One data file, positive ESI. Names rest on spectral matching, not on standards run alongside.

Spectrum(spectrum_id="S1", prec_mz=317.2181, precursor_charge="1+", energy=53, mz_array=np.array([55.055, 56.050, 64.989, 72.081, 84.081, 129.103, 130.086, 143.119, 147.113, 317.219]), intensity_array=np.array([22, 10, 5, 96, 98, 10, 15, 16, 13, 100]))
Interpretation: Likely formula C14H28N4O4 ([M+H]+, ion C14H29N4O4+). Likely class: Polypeptides. tR 16.2 min.
Annotated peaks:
55.055 = C4H7+
56.050 = C3H6N+
72.081 = C4H10N+
84.081 = C5H10N+
129.103 = C6H13N2O+
130.086 = C6H12NO2+
143.119 = C7H15N2O+
147.113 = C6H15N2O2+
317.219 = C14H29N4O4+ (precursor)

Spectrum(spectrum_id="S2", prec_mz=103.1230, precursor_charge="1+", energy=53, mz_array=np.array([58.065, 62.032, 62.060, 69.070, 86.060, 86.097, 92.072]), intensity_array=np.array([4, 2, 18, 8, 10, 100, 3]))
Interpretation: Ion formula C5H15N2+; adduct and structure open. Another ion of the same compound would help confirm this. tR 20.1 min.
Annotated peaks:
58.065 = C3H8N+
86.097 = C5H12N+

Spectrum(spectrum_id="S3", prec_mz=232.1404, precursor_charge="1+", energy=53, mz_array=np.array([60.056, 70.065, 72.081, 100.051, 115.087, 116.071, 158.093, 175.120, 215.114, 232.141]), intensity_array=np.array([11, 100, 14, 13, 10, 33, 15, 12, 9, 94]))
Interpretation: Likely formula C8H17N5O3 ([M+H]+, ion C8H18N5O3+). Likely class: Carboxylic acids and derivatives. tR 18.1 min.
Annotated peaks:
70.065 = C4H8N+
72.081 = C4H10N+
100.051 = C3H6N3O+
115.087 = C5H11N2O+
116.071 = C5H10NO2+
158.093 = C6H12N3O2+
175.120 = C6H15N4O2+
215.114 = C8H15N4O3+
232.141 = C8H18N5O3+ (precursor)

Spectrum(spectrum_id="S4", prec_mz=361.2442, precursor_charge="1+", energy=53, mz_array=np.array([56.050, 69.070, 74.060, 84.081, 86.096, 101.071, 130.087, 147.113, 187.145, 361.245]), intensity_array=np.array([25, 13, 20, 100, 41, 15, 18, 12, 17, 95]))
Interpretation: Likely formula C16H32N4O5 ([M+H]+, ion C16H33N4O5+). tR 15.5 min.
Annotated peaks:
56.050 = C3H6N+
69.070 = C5H9+
74.060 = C3H8NO+
84.081 = C5H10N+
86.096 = C5H12N+
101.071 = C4H9N2O+
130.087 = C6H12NO2+
147.113 = C6H15N2O2+
187.145 = C9H19N2O2+
361.245 = C16H33N4O5+ (precursor)
Possible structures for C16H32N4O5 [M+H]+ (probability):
isoleucylthreonyllysine, CCC(C)C(N)C(=O)NC(C(=O)NC(CCCCN)C(=O)O)C(C)O: 0.47
leucylthreonyllysine, CC(C)CC(N)C(=O)NC(C(=O)NC(CCCCN)C(=O)O)C(C)O: 0.05
not listed: 0.48

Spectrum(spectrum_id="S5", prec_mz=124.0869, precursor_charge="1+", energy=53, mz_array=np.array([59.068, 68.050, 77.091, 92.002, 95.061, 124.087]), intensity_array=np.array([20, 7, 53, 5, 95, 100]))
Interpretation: Ion formula C6H10N3+; adduct and structure open. tR 16.3 min.
Annotated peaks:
68.050 = C4H6N+
95.061 = C5H7N2+
124.087 = C6H10N3+ (precursor)

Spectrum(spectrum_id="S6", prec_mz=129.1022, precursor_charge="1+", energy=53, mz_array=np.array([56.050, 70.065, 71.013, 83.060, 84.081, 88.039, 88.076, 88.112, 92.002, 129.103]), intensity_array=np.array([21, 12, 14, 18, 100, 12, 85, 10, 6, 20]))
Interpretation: Ion formula C6H13N2O+; adduct and structure open. May be an in-source fragment. tR 16.9 min.
Annotated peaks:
56.050 = C3H6N+
70.065 = C4H8N+
83.060 = C4H7N2+
84.081 = C5H10N+
88.076 = C4H10NO+
129.103 = C6H13N2O+ (precursor)

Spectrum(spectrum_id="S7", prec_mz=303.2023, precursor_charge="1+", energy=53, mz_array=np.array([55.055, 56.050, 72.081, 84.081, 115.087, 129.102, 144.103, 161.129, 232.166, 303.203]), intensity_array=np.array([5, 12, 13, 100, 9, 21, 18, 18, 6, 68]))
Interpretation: Likely formula C13H26N4O4 ([M+H]+, ion C13H27N4O4+). tR 16.5 min.
Annotated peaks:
55.055 = C4H7+
56.050 = C3H6N+
72.081 = C4H10N+
84.081 = C5H10N+
115.087 = C5H11N2O+
129.102 = C6H13N2O+
144.103 = C7H14NO2+
161.129 = C7H17N2O2+
232.166 = C10H22N3O3+
303.203 = C13H27N4O4+ (precursor)
Possible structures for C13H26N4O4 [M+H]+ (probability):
Lys-Val-Gly, CC(C)C(NC(=O)C(N)CCCCN)C(=O)NCC(=O)O: 0.10
glycylvalyllysine, CC(C)C(NC(=O)CN)C(=O)NC(CCCCN)C(=O)O: 0.09
not listed: 0.81

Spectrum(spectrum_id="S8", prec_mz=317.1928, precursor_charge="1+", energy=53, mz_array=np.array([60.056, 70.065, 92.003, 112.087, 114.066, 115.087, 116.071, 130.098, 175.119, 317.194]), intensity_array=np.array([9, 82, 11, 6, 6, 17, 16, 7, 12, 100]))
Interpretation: Likely formula C12H24N6O4 ([M+H]+, ion C12H25N6O4+). tR 17.3 min.
Annotated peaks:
70.065 = C4H8N+
112.087 = C5H10N3+
114.066 = C4H8N3O+
115.087 = C5H11N2O+
116.071 = C5H10NO2+
130.098 = C5H12N3O+
175.119 = C6H15N4O2+
317.194 = C12H25N6O4+ (precursor)
Possible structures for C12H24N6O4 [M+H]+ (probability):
alanylalanylarginine, CC(N)C(=O)NC(C)C(=O)NC(CCCN=C(N)N)C(=O)O: 0.39
not listed: 0.61

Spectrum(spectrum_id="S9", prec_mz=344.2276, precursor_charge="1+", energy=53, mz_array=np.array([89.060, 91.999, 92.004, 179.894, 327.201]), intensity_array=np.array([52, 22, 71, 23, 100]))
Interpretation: Ion formula C14H34NO8+; adduct and structure open. tR 32.5 min.
Annotated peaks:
89.060 = C4H9O2+
327.201 = C14H31O8+

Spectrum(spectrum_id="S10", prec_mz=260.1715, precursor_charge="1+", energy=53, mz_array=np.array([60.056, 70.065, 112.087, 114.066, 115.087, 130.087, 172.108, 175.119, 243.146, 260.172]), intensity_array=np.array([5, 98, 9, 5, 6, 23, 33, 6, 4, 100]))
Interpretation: Likely formula C10H21N5O3 ([M+H]+, ion C10H22N5O3+). tR 16.6 min.
Annotated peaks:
70.065 = C4H8N+
112.087 = C5H10N3+
114.066 = C4H8N3O+
115.087 = C5H11N2O+
130.087 = C6H12NO2+
172.108 = C7H14N3O2+
175.119 = C6H15N4O2+
243.146 = C10H19N4O3+
260.172 = C10H22N5O3+ (precursor)

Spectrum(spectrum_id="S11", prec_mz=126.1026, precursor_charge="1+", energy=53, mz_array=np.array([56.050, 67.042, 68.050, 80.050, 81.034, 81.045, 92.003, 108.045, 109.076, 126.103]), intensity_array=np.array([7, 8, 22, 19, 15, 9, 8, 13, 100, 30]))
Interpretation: Formula C6H11N3, ion [M+H]+. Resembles 1-Methylhistamine (Cn1cnc(CCN)c1) but not peak for peak; possibly an isomer. tR 19.4 min.
Annotated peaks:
56.050 = C3H6N+
68.050 = C4H6N+
80.050 = C5H6N+
81.045 = C4H5N2+
109.076 = C6H9N2+
126.103 = C6H12N3+ (precursor)

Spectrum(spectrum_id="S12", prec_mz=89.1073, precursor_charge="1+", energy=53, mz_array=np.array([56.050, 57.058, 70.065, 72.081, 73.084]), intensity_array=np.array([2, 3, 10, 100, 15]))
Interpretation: Ion formula C4H13N2+; adduct and structure open. tR 21.7 min.
Annotated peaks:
72.081 = C4H10N+
Possible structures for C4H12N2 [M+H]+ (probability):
1,1-Dimethylethylenediamine, CN(C)CCN: 0.49
Putrescine, NCCCCN: 0.07
not listed: 0.44

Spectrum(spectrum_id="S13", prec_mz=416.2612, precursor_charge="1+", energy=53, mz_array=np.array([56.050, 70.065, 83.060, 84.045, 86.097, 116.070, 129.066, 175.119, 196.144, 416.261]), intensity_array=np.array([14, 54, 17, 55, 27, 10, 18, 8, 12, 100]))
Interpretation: Ion formula C17H34N7O5+; adduct and structure open. Likely class: Polypeptides. tR 15.4 min.
Annotated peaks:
56.050 = C3H6N+
70.065 = C4H8N+
83.060 = C4H7N2+
84.045 = C4H6NO+
86.097 = C5H12N+
116.070 = C5H10NO2+
129.066 = C5H9N2O2+
175.119 = C6H15N4O2+
196.144 = C10H18N3O+
416.261 = C17H34N7O5+ (precursor)

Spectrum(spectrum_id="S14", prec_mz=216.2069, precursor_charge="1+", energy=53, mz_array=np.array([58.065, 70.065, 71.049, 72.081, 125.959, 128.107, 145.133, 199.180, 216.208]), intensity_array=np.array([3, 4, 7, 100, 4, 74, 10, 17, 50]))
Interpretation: Likely formula C11H25N3O ([M+H]+, ion C11H26N3O+). Likely class: Carboximidic acids and derivatives. tR 16.9 min.
Annotated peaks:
71.049 = C4H7O+
72.081 = C4H10N+
128.107 = C7H14NO+
145.133 = C7H17N2O+
199.180 = C11H23N2O+
216.208 = C11H26N3O+ (precursor)
Possible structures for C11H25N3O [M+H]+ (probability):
CCCC(=O)NCCCNCCCCN (in silico): 0.11
N-[3-(4-aminobutylamino)propyl]-2-methylpropanamide, CC(C)C(=O)NCCCNCCCCN (in silico): 0.04
not listed: 0.85

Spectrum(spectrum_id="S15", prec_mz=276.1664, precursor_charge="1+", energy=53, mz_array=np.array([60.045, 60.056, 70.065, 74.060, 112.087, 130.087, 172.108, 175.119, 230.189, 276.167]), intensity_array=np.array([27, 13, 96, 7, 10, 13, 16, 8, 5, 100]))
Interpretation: Likely formula C10H21N5O4 ([M+H]+, ion C10H22N5O4+). tR 18.0 min.
Annotated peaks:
60.045 = C2H6NO+
70.065 = C4H8N+
74.060 = C3H8NO+
112.087 = C5H10N3+
130.087 = C6H12NO2+
172.108 = C7H14N3O2+
175.119 = C6H15N4O2+
276.167 = C10H22N5O4+ (precursor)

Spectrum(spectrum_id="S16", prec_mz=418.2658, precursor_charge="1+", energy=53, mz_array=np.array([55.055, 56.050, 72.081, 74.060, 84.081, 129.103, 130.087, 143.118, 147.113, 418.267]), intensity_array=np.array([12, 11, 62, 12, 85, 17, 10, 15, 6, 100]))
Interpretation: Likely formula C18H35N5O6 ([M+H]+, ion C18H36N5O6+). Likely class: Polypeptides. tR 16.0 min.
Annotated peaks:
55.055 = C4H7+
56.050 = C3H6N+
72.081 = C4H10N+
74.060 = C3H8NO+
84.081 = C5H10N+
129.103 = C6H13N2O+
130.087 = C6H12NO2+
143.118 = C7H15N2O+
147.113 = C6H15N2O2+
418.267 = C18H36N5O6+ (precursor)
Possible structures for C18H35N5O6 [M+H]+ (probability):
CC(NC(=O)C(N)C(C)C)C(=O)NC(C(=O)NC(CCCCN)C(=O)O)C(C)O (in silico): 0.07
CC(N)C(=O)NC(C(=O)NC(C(=O)NC(CCCCN)C(=O)O)C(C)O)C(C)C (in silico): 0.03
not listed: 0.90

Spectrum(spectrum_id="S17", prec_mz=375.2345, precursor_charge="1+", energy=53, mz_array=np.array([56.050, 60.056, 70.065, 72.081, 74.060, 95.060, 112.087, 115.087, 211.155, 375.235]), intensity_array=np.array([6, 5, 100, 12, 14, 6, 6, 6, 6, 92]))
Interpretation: Likely formula C15H30N6O5 ([M+H]+, ion C15H31N6O5+). tR 16.6 min.
Annotated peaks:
56.050 = C3H6N+
70.065 = C4H8N+
72.081 = C4H10N+
74.060 = C3H8NO+
95.060 = C5H7N2+
112.087 = C5H10N3+
115.087 = C5H11N2O+
211.155 = C10H19N4O+
375.235 = C15H31N6O5+ (precursor)

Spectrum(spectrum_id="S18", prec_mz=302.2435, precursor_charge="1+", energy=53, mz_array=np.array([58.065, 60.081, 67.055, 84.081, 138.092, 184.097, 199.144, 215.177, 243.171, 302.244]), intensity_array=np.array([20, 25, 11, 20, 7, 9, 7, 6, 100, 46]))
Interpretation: Ion formula C15H32N3O3+; adduct and structure open. tR 18.1 min.
Annotated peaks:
58.065 = C3H8N+
60.081 = C3H10N+
67.055 = C5H7+
84.081 = C5H10N+
138.092 = C8H12NO+
199.144 = C10H19N2O2+
215.177 = C11H23N2O2+
243.171 = C12H23N2O3+
302.244 = C15H32N3O3+ (precursor)

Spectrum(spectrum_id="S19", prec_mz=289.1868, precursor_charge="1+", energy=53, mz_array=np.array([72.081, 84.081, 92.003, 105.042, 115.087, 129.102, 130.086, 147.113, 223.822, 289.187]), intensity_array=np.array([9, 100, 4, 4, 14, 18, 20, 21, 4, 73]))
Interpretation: Likely formula C12H24N4O4 ([M+H]+, ion C12H25N4O4+). tR 17.7 min.
Annotated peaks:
72.081 = C4H10N+
84.081 = C5H10N+
115.087 = C5H11N2O+
129.102 = C6H13N2O+
130.086 = C6H12NO2+
147.113 = C6H15N2O2+
289.187 = C12H25N4O4+ (precursor)
Possible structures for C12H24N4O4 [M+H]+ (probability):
alanylalanyllysine, CC(N)C(=O)NC(C)C(=O)NC(CCCCN)C(=O)O: 0.42
not listed: 0.58

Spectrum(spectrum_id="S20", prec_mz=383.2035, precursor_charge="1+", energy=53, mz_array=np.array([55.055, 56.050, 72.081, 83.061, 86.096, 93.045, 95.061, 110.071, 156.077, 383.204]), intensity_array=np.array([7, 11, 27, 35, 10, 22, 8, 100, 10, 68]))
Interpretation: Likely formula C16H26N6O5 ([M+H]+, ion C16H27N6O5+). tR 15.7 min.
Annotated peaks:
55.055 = C4H7+
56.050 = C3H6N+
72.081 = C4H10N+
83.061 = C4H7N2+
86.096 = C5H12N+
93.045 = C5H5N2+
95.061 = C5H7N2+
110.071 = C5H8N3+
156.077 = C6H10N3O2+
383.204 = C16H27N6O5+ (precursor)

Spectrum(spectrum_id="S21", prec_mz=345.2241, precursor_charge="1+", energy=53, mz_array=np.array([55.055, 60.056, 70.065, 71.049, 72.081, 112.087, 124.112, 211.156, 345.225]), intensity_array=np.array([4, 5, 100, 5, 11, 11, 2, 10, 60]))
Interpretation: Likely formula C14H28N6O4 ([M+H]+, ion C14H29N6O4+). tR 16.0 min.
Annotated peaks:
70.065 = C4H8N+
71.049 = C4H7O+
72.081 = C4H10N+
112.087 = C5H10N3+
211.156 = C10H19N4O+
345.225 = C14H29N6O4+ (precursor)
Possible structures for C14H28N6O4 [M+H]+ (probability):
Arg-Val-Ala, CC(NC(=O)C(NC(=O)C(N)CCCN=C(N)N)C(C)C)C(=O)O: 0.49
not listed: 0.51

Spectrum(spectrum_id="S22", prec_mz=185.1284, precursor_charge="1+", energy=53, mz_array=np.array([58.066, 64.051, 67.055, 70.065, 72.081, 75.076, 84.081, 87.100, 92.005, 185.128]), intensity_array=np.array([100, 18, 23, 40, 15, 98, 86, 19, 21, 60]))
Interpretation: Ion formula C9H17N2O2+; adduct and structure open. tR 17.0 min.
Annotated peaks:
58.066 = C3H8N+
67.055 = C5H7+
70.065 = C4H8N+
72.081 = C4H10N+
84.081 = C5H10N+
185.128 = C9H17N2O2+ (precursor)

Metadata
Organism or sample type: Mus musculus
Instrument: Thermo Q Exactive Orbitrap
Material: duodenum intestinal content
Run details: chromatography: HILIC; Merck SeQuant ZIC-HILIC (150 x 2.1 mm, 5 µm)
Project: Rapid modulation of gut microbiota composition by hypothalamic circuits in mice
